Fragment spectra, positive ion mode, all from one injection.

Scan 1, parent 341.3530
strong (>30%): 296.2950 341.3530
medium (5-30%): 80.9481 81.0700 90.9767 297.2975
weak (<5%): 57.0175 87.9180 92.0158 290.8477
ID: Fragments: 296.2950 C19H38NO+, 81.0700 C6H9+. C21H45N2O+; most likely C21H44N2O as [M+H]+. No structure assigned. Likely class: Fatty Acyls. (p = 0.91). Retention 301 s.
Chance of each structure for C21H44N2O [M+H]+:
- N-[3-(dimethylamino)propyl]hexadecanamide, CCCCCCCCCCCCCCCC(=O)NCCCN(C)C, p=45%
- N-[2-(dimethylamino)ethyl]heptadecanamide, CCCCCCCCCCCCCCCCC(=O)NCCN(C)C, p=8%
- not listed, p=47%

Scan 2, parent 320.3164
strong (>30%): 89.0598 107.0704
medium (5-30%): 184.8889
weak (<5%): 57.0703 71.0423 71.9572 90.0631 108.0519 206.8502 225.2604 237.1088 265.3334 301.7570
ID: Composition C18H42NO3+; not identified further. Another ion of the same compound would help confirm this. (p = 0.91). Retention 389 s.

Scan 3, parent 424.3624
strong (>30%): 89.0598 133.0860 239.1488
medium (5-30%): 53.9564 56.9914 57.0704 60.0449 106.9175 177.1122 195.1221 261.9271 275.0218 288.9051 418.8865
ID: Fragment formulas: 239.1488 C10H23O6+, 195.1221 C8H19O5+, 57.0704 C4H9+. Composition C22H50NO6+; not identified further. Likely class: Organooxygen compounds. (p = 0.98). Retention 429 s.

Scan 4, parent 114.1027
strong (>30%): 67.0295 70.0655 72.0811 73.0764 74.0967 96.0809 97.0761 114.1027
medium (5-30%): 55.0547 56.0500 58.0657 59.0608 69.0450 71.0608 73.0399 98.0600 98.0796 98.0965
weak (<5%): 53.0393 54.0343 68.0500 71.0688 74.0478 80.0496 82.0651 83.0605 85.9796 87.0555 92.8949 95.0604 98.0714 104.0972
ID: Assigned ions: 97.0761 C5H9N2+, 74.0967 C4H12N+, 70.0655 C4H8N+. Composition C5H12N3+; not identified further. (p = 1.00). Retention 450 s.

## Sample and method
MS platform: Q Exactive
This injection: run type: blank; method: no injection blank
